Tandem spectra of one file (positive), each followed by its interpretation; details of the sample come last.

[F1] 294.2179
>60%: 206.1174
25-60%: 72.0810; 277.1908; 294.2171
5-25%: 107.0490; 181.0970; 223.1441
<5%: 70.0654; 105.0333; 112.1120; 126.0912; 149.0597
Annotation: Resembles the [M+H]+ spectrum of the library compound (NCCCCNCCCNC(=O)C=Cc1ccccc1, m/z 276.2070); the precursor differs by +H2O. (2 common, 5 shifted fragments) Ion formula C16H28N3O2+. The scaffold is a hypothesis. It comes off at 2.8 min.
Fragment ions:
  m/z 72.0810 C4H10N+
  m/z 112.1120 C7H14N+
  m/z 149.0597 C9H9O2+
  m/z 206.1174 C12H16NO2+ loss of C4H12N2
  m/z 223.1441 C12H19N2O2+ loss of C4H9N
  m/z 277.1908 C16H25N2O2+ loss of NH3
  m/z 294.2171 C16H28N3O2+ (precursor)

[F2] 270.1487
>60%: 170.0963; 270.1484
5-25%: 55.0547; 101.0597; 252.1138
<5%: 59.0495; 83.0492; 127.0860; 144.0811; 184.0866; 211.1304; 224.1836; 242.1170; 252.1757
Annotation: Likely formula C17H20NO2 ([M]+, ion C17H20NO2+). Estimated probability 0.77. It comes off at 2.9 min.
Structure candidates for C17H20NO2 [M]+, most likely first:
  O=C(O)CCCC[n+]1ccc(Cc2ccccc2)cc1 (in silico), p=0.09
  O=C(O)CCCC[n+]1cccc(Cc2ccccc2)c1 (in silico), p=0.08
  none of these, p=0.83
Fragment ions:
  m/z 55.0547 C4H7+
  m/z 83.0492 C5H7O+
  m/z 101.0597 C5H9O2+
  m/z 144.0811 C10H10N+
  m/z 170.0963 C12H12N+
  m/z 270.1484 C17H20NO2+ (precursor)

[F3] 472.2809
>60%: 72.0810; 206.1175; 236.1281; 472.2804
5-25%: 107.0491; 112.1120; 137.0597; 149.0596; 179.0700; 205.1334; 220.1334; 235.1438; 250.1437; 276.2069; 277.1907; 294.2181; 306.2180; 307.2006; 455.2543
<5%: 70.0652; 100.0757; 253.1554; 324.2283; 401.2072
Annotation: Likely formula C26H37N3O5 ([M+H]+, ion C26H38N3O5+). Likely class: Phenols. Estimated probability 0.94. It comes off at 2.9 min.
Structure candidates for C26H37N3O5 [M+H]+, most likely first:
  COc1cc(CCC(=O)NCCCN(CCCCN)C(=O)CCc2ccc(O)cc2)ccc1O (in silico), p=0.12
  COc1cc(CCC(=O)N(CCCCN)CCCNC(=O)CCc2ccc(O)cc2)ccc1O (in silico), p=0.05
  none of these, p=0.83
Fragment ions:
  m/z 72.0810 C4H10N+
  m/z 100.0757 C5H10NO+
  m/z 107.0491 C7H7O+
  m/z 112.1120 C7H14N+
  m/z 137.0597 C8H9O2+
  m/z 149.0596 C9H9O2+
  m/z 179.0700 C10H11O3+
  m/z 205.1334 C12H17N2O+
  m/z 206.1175 C12H16NO2+
  m/z 220.1334 C13H18NO2+
  m/z 235.1438 C13H19N2O2+
  m/z 236.1281 C13H18NO3+
  m/z 250.1437 C14H20NO3+
  m/z 276.2069 C16H26N3O+
  m/z 277.1907 C16H25N2O2+
  m/z 294.2181 C16H28N3O2+
  m/z 306.2180 C17H28N3O2+
  m/z 307.2006 C17H27N2O3+
  m/z 324.2283 C17H30N3O3+
  m/z 455.2543 C26H35N2O5+ loss of NH3
  m/z 472.2804 C26H38N3O5+ (precursor)

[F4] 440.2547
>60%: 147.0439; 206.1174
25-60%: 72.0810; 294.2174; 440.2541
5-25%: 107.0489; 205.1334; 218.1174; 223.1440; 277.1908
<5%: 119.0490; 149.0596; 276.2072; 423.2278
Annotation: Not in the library, but it fragments like Dicoumaroyl Spermidine (O=C(C=Cc1ccc(O)cc1)NCCCCNCCCNC(=O)C=Cc1ccc(O)cc1) offset by +2.0157 = +H2. 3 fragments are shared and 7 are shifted. Likely C25H33N3O4, observed as [M+H]+. The link is tentative. It comes off at 2.9 min.
Fragment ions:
  m/z 72.0810 C4H10N+
  m/z 119.0490 C8H7O+
  m/z 147.0439 C9H7O2+
  m/z 149.0596 C9H9O2+
  m/z 205.1334 C12H17N2O+
  m/z 206.1174 C12H16NO2+
  m/z 223.1440 C12H19N2O2+
  m/z 276.2072 C16H26N3O+
  m/z 277.1908 C16H25N2O2+
  m/z 294.2174 C16H28N3O2+
  m/z 423.2278 C25H31N2O4+ loss of NH3
  m/z 440.2541 C25H34N3O4+ (precursor)

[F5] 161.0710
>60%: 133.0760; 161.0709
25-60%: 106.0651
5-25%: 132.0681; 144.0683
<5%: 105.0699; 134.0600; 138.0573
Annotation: Likely formula C9H8N2O ([M+H]+, ion C9H9N2O+). Estimated probability 0.99. It comes off at 2.9 min.
Structure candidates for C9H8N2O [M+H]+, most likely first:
  N-(1H-indol-3-yl)formamide, O=CNc1c[nH]c2ccccc12, p=0.20
  4-(1,3-oxazol-5-yl)aniline, Nc1ccc(-c2cnco2)cc1, p=0.04
  none of these, p=0.76
Fragment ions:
  m/z 106.0651 C7H8N+ loss of C2HNO
  m/z 132.0681 C8H8N2+•
  m/z 133.0760 C8H9N2+ loss of CO
  m/z 144.0683 C9H8N2+•
  m/z 161.0709 C9H9N2O+ (precursor)

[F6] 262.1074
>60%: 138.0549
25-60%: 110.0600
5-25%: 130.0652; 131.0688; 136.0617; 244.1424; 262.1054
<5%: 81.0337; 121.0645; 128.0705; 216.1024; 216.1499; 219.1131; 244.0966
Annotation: Likely formula C14H15NO4 ([M+H]+, ion C14H16NO4+). Estimated probability 0.80. It comes off at 3.0 min.
Fragment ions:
  m/z 110.0600 C6H8NO+
  m/z 128.0705 C6H10NO2+
  m/z 130.0652 C9H8N+
  m/z 138.0549 C7H8NO2+
  m/z 262.1054 C14H16NO4+ (precursor)

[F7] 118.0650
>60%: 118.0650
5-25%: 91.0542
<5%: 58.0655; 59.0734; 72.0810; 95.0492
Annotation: Ion formula C8H8N+; adduct and structure open. May be an in-source fragment. Estimated probability 0.98. It comes off at 3.0 min.
Fragment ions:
  m/z 91.0542 C7H7+ loss of HCN
  m/z 118.0650 C8H8N+ (precursor)

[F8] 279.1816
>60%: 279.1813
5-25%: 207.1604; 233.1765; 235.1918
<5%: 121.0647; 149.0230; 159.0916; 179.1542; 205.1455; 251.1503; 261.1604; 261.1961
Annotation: Likely formula C14H22N4O2 ([M+H]+, ion C14H23N4O2+). Estimated probability 0.95. It comes off at 3.0 min.
Fragment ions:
  m/z 121.0647 C8H9O+
  m/z 159.0916 C10H11N2+
  m/z 179.1542 C11H19N2+
  m/z 205.1455 C11H17N4+ loss of C3H6O2
  m/z 207.1604 C11H19N4+ loss of C3H4O2
  m/z 233.1765 C13H21N4+ loss of CH2O2
  m/z 235.1918 C13H23N4+ loss of CO2
  m/z 251.1503 C12H19N4O2+ loss of C2H4
  m/z 279.1813 C14H23N4O2+ (precursor)

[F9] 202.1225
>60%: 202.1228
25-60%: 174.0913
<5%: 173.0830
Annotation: Likely formula C13H15NO ([M+H]+, ion C13H16NO+). Estimated probability 0.96. It comes off at 3.0 min.
Structure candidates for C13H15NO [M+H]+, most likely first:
  6-ethoxy-2,4-dimethylquinoline, CCOc1ccc2nc(C)cc(C)c2c1, p=0.47
  4-ethoxy-3,8-dimethylquinoline, CCOc1c(C)cnc2c(C)cccc12, p=0.15
  none of these, p=0.38
Fragment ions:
  m/z 174.0913 C11H12NO+ loss of C2H4
  m/z 202.1228 C13H16NO+ (precursor)

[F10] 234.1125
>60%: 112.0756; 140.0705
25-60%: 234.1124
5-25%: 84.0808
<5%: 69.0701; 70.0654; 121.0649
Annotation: Likely formula C13H15NO3 ([M+H]+, ion C13H16NO3+). Estimated probability 0.72. It comes off at 3.0 min.
Structure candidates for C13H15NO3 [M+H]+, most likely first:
  1-(2-phenoxyethyl)piperidine-2,6-dione, O=C1CCCC(=O)N1CCOc1ccccc1, p=0.17
  none of these, p=0.83
Fragment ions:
  m/z 84.0808 C5H10N+
  m/z 112.0756 C6H10NO+
  m/z 140.0705 C7H10NO2+ loss of C6H6O
  m/z 234.1124 C13H16NO3+ (precursor)

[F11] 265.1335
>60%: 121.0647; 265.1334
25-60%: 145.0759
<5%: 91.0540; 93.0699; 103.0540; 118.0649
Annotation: Likely formula C17H16N2O ([M+H]+, ion C17H17N2O+). Estimated probability 0.91. It comes off at 3.0 min.
Structure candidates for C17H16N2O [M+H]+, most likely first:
  Oc1ccc(CCN=Cc2c[nH]c3ccccc23)cc1 (in silico), p=0.13
  none of these, p=0.87
Fragment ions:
  m/z 93.0699 C7H9+
  m/z 118.0649 C8H8N+
  m/z 121.0647 C8H9O+
  m/z 145.0759 C9H9N2+
  m/z 265.1334 C17H17N2O+ (precursor)

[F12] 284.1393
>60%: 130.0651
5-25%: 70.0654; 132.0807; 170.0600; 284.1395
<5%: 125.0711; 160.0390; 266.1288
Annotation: Level 2: cyclo(L-Trp-L-Pro) | C16H17N3O2 | [M+H]+ | O=C1NC(Cc2c[nH]c3ccccc23)C(=O)N2CCCC12. It comes off at 3.1 min.
Fragment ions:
  m/z 70.0654 C4H8N+ pyrrolinium (proline/pyrrolidine immonium)
  m/z 125.0711 C6H9N2O+
  m/z 130.0651 C9H8N+ indolylmethyl (quinolinium)
  m/z 132.0807 C9H10N+ (piece *Cc1c[nH]c2ccccc12)
  m/z 170.0600 C11H8NO+
  m/z 284.1395 C16H18N3O2+ (precursor)

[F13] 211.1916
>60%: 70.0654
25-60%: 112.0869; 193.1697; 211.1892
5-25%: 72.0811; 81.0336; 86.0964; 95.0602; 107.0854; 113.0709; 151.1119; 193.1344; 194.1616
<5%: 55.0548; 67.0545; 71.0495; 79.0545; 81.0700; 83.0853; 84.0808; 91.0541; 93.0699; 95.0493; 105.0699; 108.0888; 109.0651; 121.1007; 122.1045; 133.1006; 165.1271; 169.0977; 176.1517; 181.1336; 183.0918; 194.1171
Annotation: Ion formula C11H23N4+; adduct and structure open. Estimated probability 0.93. It comes off at 3.1 min.
Fragment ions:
  m/z 67.0545 C5H7+
  m/z 70.0654 C4H8N+
  m/z 72.0811 C4H10N+
  m/z 79.0545 C6H7+
  m/z 81.0700 C6H9+
  m/z 86.0964 C5H12N+
  m/z 95.0602 C5H7N2+
  m/z 107.0854 C8H11+
  m/z 112.0869 C5H10N3+ loss of C6H13N
  m/z 211.1892 C11H23N4+ (precursor)

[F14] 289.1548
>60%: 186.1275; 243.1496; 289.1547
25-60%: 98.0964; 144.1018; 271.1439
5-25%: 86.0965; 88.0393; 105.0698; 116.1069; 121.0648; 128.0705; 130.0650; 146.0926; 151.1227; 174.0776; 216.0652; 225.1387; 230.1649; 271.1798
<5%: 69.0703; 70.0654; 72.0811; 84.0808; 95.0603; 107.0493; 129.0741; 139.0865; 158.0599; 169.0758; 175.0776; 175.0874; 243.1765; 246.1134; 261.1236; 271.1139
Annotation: Likely formula C16H20N2O3 ([M+H]+, ion C16H21N2O3+). Estimated probability 0.95. It comes off at 3.1 min.
Structure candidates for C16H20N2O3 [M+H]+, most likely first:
  CCC(C)C(NCC(=O)c1c[nH]c2ccccc12)C(=O)O (in silico), p=0.15
  none of these, p=0.85
Fragment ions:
  m/z 69.0703 C5H9+
  m/z 70.0654 C4H8N+
  m/z 72.0811 C4H10N+
  m/z 84.0808 C5H10N+
  m/z 86.0965 C5H12N+
  m/z 88.0393 C3H6NO2+
  m/z 95.0603 C5H7N2+
  m/z 98.0964 C6H12N+
  m/z 105.0698 C8H9+
  m/z 107.0493 C7H7O+
  m/z 116.1069 C6H14NO+
  m/z 121.0648 C8H9O+
  m/z 128.0705 C6H10NO2+
  m/z 130.0650 C9H8N+
  m/z 139.0865 C7H11N2O+
  m/z 144.1018 C7H14NO2+
  m/z 151.1227 C9H15N2+
  m/z 158.0599 C10H8NO+
  m/z 169.0758 C11H9N2+
  m/z 175.0874 C10H11N2O+
  m/z 186.1275 C13H16N+
  m/z 216.0652 C12H10NO3+ loss of C4H11N
  m/z 225.1387 C15H17N2+ loss of CH2O2 + H2O
  m/z 243.1496 C15H19N2O+ loss of CH2O2
  m/z 246.1134 C14H16NO3+ loss of C2H5N
  m/z 261.1236 C14H17N2O3+ loss of C2H4
  m/z 271.1439 C16H19N2O2+ loss of H2O
  m/z 289.1547 C16H21N2O3+ (precursor)

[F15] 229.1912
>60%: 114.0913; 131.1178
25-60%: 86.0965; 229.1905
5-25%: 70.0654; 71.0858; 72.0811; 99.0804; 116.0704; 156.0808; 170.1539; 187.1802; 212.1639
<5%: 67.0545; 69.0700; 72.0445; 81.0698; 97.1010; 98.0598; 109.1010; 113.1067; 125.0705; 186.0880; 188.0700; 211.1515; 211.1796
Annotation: Likely formula C12H24N2O2 ([M+H]+, ion C12H25N2O2+). Estimated probability 0.97. It comes off at 3.1 min.
Structure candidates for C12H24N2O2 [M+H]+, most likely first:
  CCCCCC(=O)NCCCCNC(C)=O (in silico), p=0.17
  none of these, p=0.83
Fragment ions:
  m/z 69.0700 C5H9+
  m/z 70.0654 C4H8N+
  m/z 71.0858 C5H11+
  m/z 72.0811 C4H10N+
  m/z 86.0965 C5H12N+
  m/z 99.0804 C6H11O+
  m/z 114.0913 C6H12NO+
  m/z 116.0704 C5H10NO2+
  m/z 131.1178 C6H15N2O+ loss of C6H10O
  m/z 170.1539 C10H20NO+ loss of C2H5NO
  m/z 187.1802 C10H23N2O+ loss of C2H2O
  m/z 212.1639 C12H22NO2+ loss of NH3
  m/z 229.1905 C12H25N2O2+ (precursor)

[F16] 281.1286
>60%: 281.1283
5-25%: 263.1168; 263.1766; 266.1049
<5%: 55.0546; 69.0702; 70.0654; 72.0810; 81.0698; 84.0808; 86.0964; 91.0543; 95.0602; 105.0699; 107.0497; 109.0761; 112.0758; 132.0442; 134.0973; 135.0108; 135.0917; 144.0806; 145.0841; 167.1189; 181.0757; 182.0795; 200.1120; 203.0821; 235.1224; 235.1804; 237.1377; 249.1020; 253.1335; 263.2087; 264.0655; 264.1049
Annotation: Ion formula C17H17N2O2+; adduct and structure open. Estimated probability 0.96. It comes off at 3.1 min.
Fragment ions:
  m/z 55.0546 C4H7+
  m/z 69.0702 C5H9+
  m/z 70.0654 C4H8N+
  m/z 72.0810 C4H10N+
  m/z 81.0698 C6H9+
  m/z 84.0808 C5H10N+
  m/z 91.0543 C7H7+
  m/z 105.0699 C8H9+
  m/z 109.0761 C6H9N2+
  m/z 112.0758 C6H10NO+
  m/z 132.0442 C8H6NO+
  m/z 135.0917 C8H11N2+
  m/z 144.0806 C10H10N+
  m/z 181.0757 C12H9N2+
  m/z 203.0821 C11H11N2O2+ loss of C6H6
  m/z 235.1224 C16H15N2+ loss of CH2O2
  m/z 237.1377 C16H17N2+ loss of CO2
  m/z 249.1020 C16H13N2O+ loss of CH4O
  m/z 253.1335 C16H17N2O+ loss of CO
  m/z 266.1049 C16H14N2O2+•
  m/z 281.1283 C17H17N2O2+ (precursor)

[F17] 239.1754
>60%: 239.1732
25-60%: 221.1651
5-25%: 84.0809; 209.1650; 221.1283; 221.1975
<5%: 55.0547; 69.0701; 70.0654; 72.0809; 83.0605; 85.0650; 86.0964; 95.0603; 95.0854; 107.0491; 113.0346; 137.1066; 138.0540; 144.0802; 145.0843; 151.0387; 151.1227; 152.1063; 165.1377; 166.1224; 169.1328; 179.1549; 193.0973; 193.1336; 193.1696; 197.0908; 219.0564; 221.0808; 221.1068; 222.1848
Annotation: Ion formula C13H23N2O2+; adduct and structure open. Estimated probability 0.95. It comes off at 3.2 min.
Fragment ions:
  m/z 55.0547 C4H7+
  m/z 83.0605 C4H7N2+
  m/z 84.0809 C5H10N+
  m/z 86.0964 C5H12N+
  m/z 95.0854 C7H11+
  m/z 137.1066 C8H13N2+
  m/z 144.0802 C10H10N+ loss of C3H13NO2
  m/z 151.1227 C9H15N2+ loss of C4H8O2
  m/z 165.1377 C10H17N2+ loss of C3H6O2
  m/z 166.1224 C10H16NO+ loss of C3H7NO
  m/z 179.1549 C11H19N2+ loss of C2H4O2
  m/z 193.1696 C12H21N2+ loss of CH2O2
  m/z 209.1650 C12H21N2O+ loss of CH2O
  m/z 221.1651 C13H21N2O+ loss of H2O
  m/z 239.1732 C13H23N2O2+ (precursor)

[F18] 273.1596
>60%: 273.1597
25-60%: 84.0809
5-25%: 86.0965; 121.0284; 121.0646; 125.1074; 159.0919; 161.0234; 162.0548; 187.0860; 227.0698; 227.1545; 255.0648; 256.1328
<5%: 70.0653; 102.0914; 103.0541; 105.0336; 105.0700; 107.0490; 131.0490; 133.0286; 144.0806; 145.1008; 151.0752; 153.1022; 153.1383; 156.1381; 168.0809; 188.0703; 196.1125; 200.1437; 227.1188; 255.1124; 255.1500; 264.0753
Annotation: Best ion formula, uncertain: C16H21N2O2+. Estimated probability 0.85. It comes off at 3.2 min.
Fragment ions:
  m/z 70.0653 C4H8N+
  m/z 84.0809 C5H10N+
  m/z 86.0965 C5H12N+
  m/z 102.0914 C5H12NO+
  m/z 103.0541 C8H7+
  m/z 105.0336 C7H5O+
  m/z 105.0700 C8H9+
  m/z 107.0490 C7H7O+
  m/z 121.0284 C7H5O2+
  m/z 121.0646 C8H9O+
  m/z 125.1074 C7H13N2+
  m/z 131.0490 C9H7O+
  m/z 133.0286 C8H5O2+
  m/z 144.0806 C10H10N+
  m/z 145.1008 C11H13+
  m/z 151.0752 C9H11O2+
  m/z 153.1022 C8H13N2O+
  m/z 153.1383 C9H17N2+
  m/z 159.0919 C10H11N2+
  m/z 162.0548 C9H8NO2+
  m/z 168.0809 C12H10N+
  m/z 187.0860 C11H11N2O+ loss of C5H10O
  m/z 188.0703 C11H10NO2+ loss of C5H11N
  m/z 196.1125 C14H14N+ loss of C2H7NO2
  m/z 200.1437 C14H18N+ loss of C2H3NO2
  m/z 227.1188 C14H15N2O+ loss of C2H6O
  m/z 227.1545 C15H19N2+ loss of CH2O2
  m/z 255.1500 C16H19N2O+ loss of H2O
  m/z 256.1328 C16H18NO2+ loss of NH3
  m/z 273.1597 C16H21N2O2+ (precursor)

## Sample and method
Source given for the study: environmental samples
Acquired on: Q Exactive
Study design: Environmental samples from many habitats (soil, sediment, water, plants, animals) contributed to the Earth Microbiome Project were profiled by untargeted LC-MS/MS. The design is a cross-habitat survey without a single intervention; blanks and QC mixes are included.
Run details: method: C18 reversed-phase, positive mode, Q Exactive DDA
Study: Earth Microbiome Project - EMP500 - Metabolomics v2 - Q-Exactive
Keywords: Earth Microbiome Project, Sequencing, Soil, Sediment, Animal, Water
